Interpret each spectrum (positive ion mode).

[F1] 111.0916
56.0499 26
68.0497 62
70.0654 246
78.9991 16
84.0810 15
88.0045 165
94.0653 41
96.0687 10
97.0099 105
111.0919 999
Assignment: Ion formula C6H11N2+; adduct and structure open. RT = 1256 s.
Peak assignments: 56.0499 C3H6N+ (C3H5N lost); 68.0497 C4H6N+ (C2H5N lost); 70.0654 C4H8N+ (C2H3N lost); 84.0810 C5H10N+ (HCN lost); 94.0653 C6H8N+ (NH3 lost); 111.0919 C6H11N2+ precursor

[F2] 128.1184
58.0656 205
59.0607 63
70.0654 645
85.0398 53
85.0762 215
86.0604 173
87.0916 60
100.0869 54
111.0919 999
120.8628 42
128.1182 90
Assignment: Likely formula C6H13N3 ([M+H]+, ion C6H14N3+). RT = 1261 s.
Peak assignments: 58.0656 C3H8N+ (C3H6N2 lost); 59.0607 C2H7N2+ (C4H7N lost); 70.0654 C4H8N+ (C2H6N2 lost); 85.0762 C4H9N2+ (C2H5N lost); 87.0916 C4H11N2+ (C2H3N lost); 100.0869 C4H10N3+ (C2H4 lost); 111.0919 C6H11N2+ (NH3 lost); 128.1182 C6H14N3+ precursor
Ranked candidates for C6H13N3 [M+H]+: 2-(2-methyl-4,5-dihydroimidazol-1-yl)ethanamine, CC1=NCCN1CCN 0.23; (2-methyl-1,4,5,6-tetrahydropyrimidin-6-yl)methanamine, CC1=NCCC(CN)N1 0.06; 2,6-dimethyl-1,4,5,6-tetrahydropyrimidin-4-amine, CC1=NC(N)CC(C)N1 0.04; other 0.67

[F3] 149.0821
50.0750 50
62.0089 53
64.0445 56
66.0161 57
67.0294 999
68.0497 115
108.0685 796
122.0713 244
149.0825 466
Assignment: Ion formula C7H9N4+; adduct and structure open. RT = 1262 s.
Peak assignments: 67.0294 C3H3N2+ (C4H6N2 lost); 68.0497 C4H6N+ (C3H3N3 lost); 108.0685 C6H8N2+•; 122.0713 C6H8N3+ (HCN lost); 149.0825 C7H9N4+ precursor

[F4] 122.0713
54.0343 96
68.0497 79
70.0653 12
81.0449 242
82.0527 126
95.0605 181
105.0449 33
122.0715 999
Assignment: Ion formula C6H8N3+; adduct and structure open. RT = 1258 s.
Peak assignments: 54.0343 C3H4N+ (C3H4N2 lost); 68.0497 C4H6N+ (C2H2N2 lost); 81.0449 C4H5N2+ (C2H3N lost); 95.0605 C5H7N2+ (HCN lost); 105.0449 C6H5N2+ (NH3 lost); 122.0715 C6H8N3+ precursor

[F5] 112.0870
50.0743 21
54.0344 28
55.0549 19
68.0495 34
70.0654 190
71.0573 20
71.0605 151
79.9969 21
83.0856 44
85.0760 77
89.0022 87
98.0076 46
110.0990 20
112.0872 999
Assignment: Ion formula C5H10N3+; adduct and structure open. RT = 1257 s.
Peak assignments: 54.0344 C3H4N+ (C2H6N2 lost); 55.0549 C4H7+ (CH3N3 lost); 68.0495 C4H6N+ (CH4N2 lost); 70.0654 C4H8N+ (CH2N2 lost); 71.0605 C3H7N2+ (C2H3N lost); 85.0760 C4H9N2+ (HCN lost); 112.0872 C5H10N3+ precursor

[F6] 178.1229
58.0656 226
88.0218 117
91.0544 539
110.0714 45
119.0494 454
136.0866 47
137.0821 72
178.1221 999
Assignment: Ion formula C11H16NO+; adduct and structure open. RT = 1259 s.
Peak assignments: 58.0656 C3H8N+; 91.0544 C7H7+ (C4H9NO lost); 119.0494 C8H7O+ (C3H9N lost); 178.1221 C11H16NO+ precursor
Ranked candidates for C11H16NO [M]+: trimethyl(phenacyl)azanium, C[N+](C)(C)CC(=O)c1ccccc1 0.45; (4-formylphenyl)methyl-trimethylazanium, C[N+](C)(C)Cc1ccc(C=O)cc1 0.07; trimethyl-(2-oxo-1-phenylethyl)azanium, C[N+](C)(C)C(C=O)c1ccccc1 0.04; other 0.44

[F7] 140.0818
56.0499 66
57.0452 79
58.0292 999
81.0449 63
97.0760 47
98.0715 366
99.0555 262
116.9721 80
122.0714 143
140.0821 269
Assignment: Ion formula C6H10N3O+; adduct and structure open. RT = 1255 s.
Peak assignments: 56.0499 C3H6N+ (C3H4N2O lost); 57.0452 C2H5N2+ (C4H5NO lost); 58.0292 C2H4NO+ (C4H6N2 lost); 81.0449 C4H5N2+ (C2H5NO lost); 97.0760 C5H9N2+ (HNCO lost); 98.0715 C4H8N3+ (C2H2O lost); 99.0555 C4H7N2O+ (C2H3N lost); 122.0714 C6H8N3+ (H2O lost); 140.0821 C6H10N3O+ precursor

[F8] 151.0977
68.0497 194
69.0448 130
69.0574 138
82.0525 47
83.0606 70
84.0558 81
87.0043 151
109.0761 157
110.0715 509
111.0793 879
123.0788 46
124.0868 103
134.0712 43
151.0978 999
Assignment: Ion formula C7H11N4+; adduct and structure open. RT = 1259 s.
Peak assignments: 68.0497 C4H6N+ (C3H5N3 lost); 69.0448 C3H5N2+ (C4H6N2 lost); 83.0606 C4H7N2+ (C3H4N2 lost); 84.0558 C3H6N3+ (C4H5N lost); 109.0761 C6H9N2+ (CH2N2 lost); 110.0715 C5H8N3+ (C2H3N lost); 124.0868 C6H10N3+ (HCN lost); 134.0712 C7H8N3+ (NH3 lost); 151.0978 C7H11N4+ precursor

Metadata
Sample origin: Camellia sinensis
Instrument: Thermo Q-Exactive Focus
Study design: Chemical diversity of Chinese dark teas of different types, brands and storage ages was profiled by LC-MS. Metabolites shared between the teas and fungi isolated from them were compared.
Material: dark tea leaves
Treatment: Dark brick tea
Factory: Hunan Baishaxi Tea Factory Co. Ltd
Time: 1 years storage
Study: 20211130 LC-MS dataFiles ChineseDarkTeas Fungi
